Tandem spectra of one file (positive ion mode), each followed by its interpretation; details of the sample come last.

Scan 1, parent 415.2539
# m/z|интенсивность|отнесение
87.045|1.7|C4H7O2+
89.060|14.8|C4H9O2+
133.086|36.1|C6H13O3+
134.090|2.9|
175.095|1.6|C8H15O4+
177.113|29.7|C8H17O4+
221.137|9.6|C10H21O5+
239.148|3.8|C10H23O6+
265.166|5.6|C12H25O6+
283.176|4.5|C12H27O7+
309.191|2.8|C14H29O7+
327.201|5.0|C14H31O8+ (C4H8O2 lost)
371.230|5.6|C16H35O9+ (C2H4O lost)
415.254|100.0|precursor
Assignment: Putatively Nonaethylene glycol (C18H38O10, [M+H]+): OCCOCCOCCOCCOCCOCCOCCOCCOCCO. Observed at 154 s.

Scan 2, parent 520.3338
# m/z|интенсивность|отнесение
89.061|5.1|C4H9O2+
133.087|18.0|
177.114|7.9|
211.092|2.5|
219.130|2.1|
221.135|3.2|
267.158|2.2|
327.193|2.3|
415.258|3.9|
459.282|3.4|C20H43O11+ (C2H7NO lost)
503.307|62.4|C22H47O12+ (NH3 lost)
504.314|16.6|
505.307|3.6|
520.335|100.0|precursor
Assignment: Ion formula C22H50NO12+; adduct and structure open. Likely class: Organooxygen compounds. Observed at 157 s.

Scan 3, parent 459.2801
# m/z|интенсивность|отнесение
89.060|10.3|C4H9O2+
133.086|37.1|C6H13O3+
134.092|2.3|
175.096|2.9|C8H15O4+
177.112|34.9|C8H17O4+
178.113|2.5|
221.138|12.9|C10H21O5+
239.150|3.0|C10H23O6+
265.164|5.2|C12H25O6+
309.189|3.2|C14H29O7+
327.202|3.1|C14H31O8+
371.229|3.7|C16H35O9+ (C4H8O2 lost)
415.257|4.7|
459.280|100.0|precursor
Assignment: C20H42O11, seen as [M+H]+. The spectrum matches decaethylene glycol, OCCOCCOCCOCCOCCOCCOCCOCCOCCOCCO (MSI level 2). Belongs to Organic oxygen compounds / Organooxygen compounds. Observed at 160 s.

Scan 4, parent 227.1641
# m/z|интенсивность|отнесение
99.045|13.8|
109.101|16.1|C8H13+
120.049|8.6|
123.078|20.1|
127.110|42.6|C8H15O+
128.112|7.7|
149.097|10.9|C10H13O+ (C3H10O2 lost)
151.112|15.4|C10H15O+ (C3H8O2 lost)
169.122|22.0|C10H17O2+ (C3H6O lost)
191.139|40.5|
208.135|8.2|
209.154|100.0|C13H21O2+ (H2O lost)
210.159|19.3|
227.162|96.6|precursor
Assignment: Likely formula C13H22O3 ([M+H]+, ion C13H23O3+). Observed at 175 s.

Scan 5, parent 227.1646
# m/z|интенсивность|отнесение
93.070|9.6|C7H9+
99.084|7.7|
109.102|19.7|C8H13+
123.083|7.3|
127.076|10.1|C7H11O2+
127.110|45.1|C8H15O+
151.111|11.8|C10H15O+ (C3H8O2 lost)
167.140|16.1|
169.122|7.0|C10H17O2+ (C3H6O lost)
173.132|7.8|C13H17+ (3 H2O lost)
191.140|16.6|
209.153|100.0|C13H21O2+ (H2O lost)
210.163|8.5|
227.163|75.2|precursor
Assignment: Likely formula C13H22O3 ([M+H]+, ion C13H23O3+). Observed at 178 s.

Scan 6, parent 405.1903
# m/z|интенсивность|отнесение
111.075|8.6|
163.080|18.1|
167.069|100.0|C9H11O3+
175.107|9.2|
177.087|10.4|
181.087|13.5|
189.086|10.8|
193.091|33.7|
251.130|12.0|
355.152|20.5|C21H23O5+ (CH6O2 lost)
356.154|8.6|
387.180|30.5|C22H27O6+ (H2O lost)
388.182|14.8|
405.188|54.8|precursor
Assignment: Likely formula C22H28O7 ([M+H]+, ion C22H29O7+). Observed at 182 s.
Possible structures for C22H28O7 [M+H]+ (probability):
- COc1cc(CCC(=O)CC(O)CCc2cc(OC)c(O)c(OC)c2)ccc1O (0.29)
- something else (0.71)

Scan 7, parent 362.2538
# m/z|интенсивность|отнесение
135.115|4.4|
137.060|8.3|C8H9O2+
163.075|5.1|C10H11O2+
195.141|4.4|
233.190|8.6|C16H25O+
251.200|20.7|C16H27O2+
252.200|5.4|
295.136|5.9|
308.221|16.0|C18H30NO3+ (3 H2O lost)
309.235|7.4|
326.233|100.0|C18H32NO4+ (2 H2O lost)
327.164|4.7|
327.240|14.0|
344.246|12.7|
Assignment: Likely formula C18H35NO6 ([M+H]+, ion C18H36NO6+). Observed at 196 s.
Possible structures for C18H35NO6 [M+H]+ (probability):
- O=C(O)CNC(=O)CCCCCCCC(O)C(O)CCCCCCO (in silico) (0.17)
- something else (0.83)

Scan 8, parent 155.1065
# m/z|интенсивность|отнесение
81.070|3.4|C6H9+ (C3H6O2 lost)
85.033|4.1|
91.056|3.9|
93.071|3.9|C7H9+ (C2H6O2 lost)
95.085|44.5|C7H11+ (C2H4O2 lost)
97.065|3.3|C6H9O+ (C3H6O lost)
99.086|6.8|
109.100|14.4|C8H13+ (CH2O2 lost)
110.102|4.0|
119.088|6.6|
137.097|18.1|
155.107|100.0|precursor
Assignment: Ion formula C9H15O2+; adduct and structure open. Observed at 215 s.

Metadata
Organism: Homo sapiens
Acquired on: maXis
Preparation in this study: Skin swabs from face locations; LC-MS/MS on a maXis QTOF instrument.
Sample: material: facial skin swab; time: day 1, 0 hours after first use; treatment: Colgate facial cleanser
Project: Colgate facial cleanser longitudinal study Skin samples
